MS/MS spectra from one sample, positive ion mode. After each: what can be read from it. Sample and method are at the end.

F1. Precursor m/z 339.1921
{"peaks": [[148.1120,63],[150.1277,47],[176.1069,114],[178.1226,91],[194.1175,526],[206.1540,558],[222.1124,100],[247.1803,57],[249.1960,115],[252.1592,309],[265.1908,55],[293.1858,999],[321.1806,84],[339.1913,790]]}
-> Ion C17H27N2O5+, likely [M+H]+ of C17H26N2O5; structure open. Class: Carboxylic acids and derivatives. tR 244 s.
Peaks:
- 148.1120 = C10H14N+
- 150.1277 = C10H16N+
- 176.1069 = C11H14NO+
- 178.1226 = C11H16NO+
- 194.1175 = C11H16NO2+
- 206.1540 = C13H20NO+
- 222.1124 = C12H16NO3+
- 247.1803 = C15H23N2O+ (loss of C2H4O4)
- 249.1960 = C15H25N2O+ (loss of C2H2O4)
- 252.1592 = C14H22NO3+ (loss of C3H5NO2)
- 265.1908 = C15H25N2O2+ (loss of C2H2O3)
- 293.1858 = C16H25N2O3+ (loss of CH2O2)
- 321.1806 = C17H25N2O4+ (loss of H2O)
- 339.1913 = C17H27N2O5+ precursor

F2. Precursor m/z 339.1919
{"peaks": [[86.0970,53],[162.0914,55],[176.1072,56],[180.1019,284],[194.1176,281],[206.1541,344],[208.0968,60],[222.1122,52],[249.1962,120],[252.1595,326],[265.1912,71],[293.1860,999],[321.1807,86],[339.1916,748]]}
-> Ion C17H27N2O5+, likely [M+H]+ of C17H26N2O5; structure open. Class: Carboxylic acids and derivatives. tR 249 s.
Peaks:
- 86.0970 = C5H12N+
- 162.0914 = C10H12NO+
- 176.1072 = C11H14NO+
- 180.1019 = C10H14NO2+
- 194.1176 = C11H16NO2+
- 206.1541 = C13H20NO+
- 208.0968 = C11H14NO3+
- 222.1122 = C12H16NO3+
- 249.1962 = C15H25N2O+ (loss of C2H2O4)
- 252.1595 = C14H22NO3+ (loss of C3H5NO2)
- 265.1912 = C15H25N2O2+ (loss of C2H2O3)
- 293.1860 = C16H25N2O3+ (loss of CH2O2)
- 321.1807 = C17H25N2O4+ (loss of H2O)
- 339.1916 = C17H27N2O5+ precursor

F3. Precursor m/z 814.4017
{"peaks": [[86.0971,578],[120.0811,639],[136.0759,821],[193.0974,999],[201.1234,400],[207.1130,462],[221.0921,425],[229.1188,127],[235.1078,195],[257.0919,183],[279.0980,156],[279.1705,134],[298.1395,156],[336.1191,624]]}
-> Ion C39H56N7O12+, likely [M+H]+ of C39H55N7O12; structure open. Class: Carboxylic acids and derivatives. tR 245 s.
Peaks:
- 86.0971 = C5H12N+
- 120.0811 = C8H10N+
- 136.0759 = C8H10NO+
- 193.0974 = C10H13N2O2+
- 201.1234 = C9H17N2O3+
- 207.1130 = C11H15N2O2+
- 221.0921 = C11H13N2O3+
- 235.1078 = C12H15N2O3+
- 257.0919 = C14H13N2O3+
- 279.1705 = C15H23N2O3+
- 298.1395 = C13H20N3O5+

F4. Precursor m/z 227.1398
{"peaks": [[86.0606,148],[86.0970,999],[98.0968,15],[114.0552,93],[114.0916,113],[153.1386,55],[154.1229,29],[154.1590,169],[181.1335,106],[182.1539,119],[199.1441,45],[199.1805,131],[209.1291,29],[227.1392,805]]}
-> Ion C11H19N2O3+, likely [M+H]+ of C11H18N2O3; structure open. tR 248 s.
Ranked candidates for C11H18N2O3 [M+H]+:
- cyclo(L-Leu-L-4-Hyp), CC(C)CC1NC(=O)C2CC(O)CN2C1=O 0.15
- CC(C)CC1NC(=O)C2C(O)CCN2C1=O 0.11
- CCC(C)C1NC(=O)C2CC(O)CN2C1=O 0.06
- CCC(C)C1NC(=O)C2C(O)CCN2C1=O 0.04
- CC(C)CC1N=C(O)C2CCC(O)N2C1=O 0.03
- none of these 0.61
Peaks:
- 86.0606 = C4H8NO+
- 86.0970 = C5H12N+
- 114.0552 = C5H8NO2+
- 114.0916 = C6H12NO+
- 153.1386 = C9H17N2+ (loss of C2H2O3)
- 181.1335 = C10H17N2O+ (loss of CH2O2)
- 199.1441 = C10H19N2O2+ (loss of CO)
- 227.1392 = C11H19N2O3+ precursor

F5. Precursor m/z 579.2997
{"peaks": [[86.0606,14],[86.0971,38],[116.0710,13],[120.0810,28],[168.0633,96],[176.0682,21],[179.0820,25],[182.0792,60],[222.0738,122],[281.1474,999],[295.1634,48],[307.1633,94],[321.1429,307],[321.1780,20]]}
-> No confident match or formula. tR 248 s.

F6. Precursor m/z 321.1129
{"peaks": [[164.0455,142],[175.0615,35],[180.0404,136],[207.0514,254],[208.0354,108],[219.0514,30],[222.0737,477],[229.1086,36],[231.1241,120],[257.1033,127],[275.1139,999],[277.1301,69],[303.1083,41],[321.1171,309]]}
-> Unknown. tR 245 s.

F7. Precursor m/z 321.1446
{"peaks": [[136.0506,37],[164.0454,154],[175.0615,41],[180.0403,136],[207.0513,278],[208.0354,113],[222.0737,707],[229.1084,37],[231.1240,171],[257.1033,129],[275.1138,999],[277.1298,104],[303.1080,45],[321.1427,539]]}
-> Unassigned. tR 246 s.

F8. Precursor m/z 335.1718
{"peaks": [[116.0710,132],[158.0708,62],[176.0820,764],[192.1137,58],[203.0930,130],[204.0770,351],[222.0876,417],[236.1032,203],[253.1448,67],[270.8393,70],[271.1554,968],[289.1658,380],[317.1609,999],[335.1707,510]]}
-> Ion C16H23N4O4+; neutral C16H22N4O4, RDBE 8; structure open. tR 249 s.
Peaks:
- 116.0710 = C5H10NO2+
- 158.0708 = C9H8N3+
- 176.0820 = C9H10N3O+
- 192.1137 = C10H14N3O+
- 203.0930 = C10H11N4O+
- 204.0770 = C10H10N3O2+
- 222.0876 = C10H12N3O3+
- 236.1032 = C11H14N3O3+ (loss of C5H9NO)
- 271.1554 = C15H19N4O+ (loss of CH2O2 + H2O)
- 289.1658 = C15H21N4O2+ (loss of CH2O2)
- 317.1609 = C16H21N4O3+ (loss of H2O)
- 335.1707 = C16H23N4O4+ precursor

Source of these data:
Organism or sample type: Alteromonas
Acquired on: Q Exactive
Method: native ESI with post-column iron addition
Extract: PPL SPE, not acidified
Medium: iron-supplemented medium
Genotype: wild type
Title: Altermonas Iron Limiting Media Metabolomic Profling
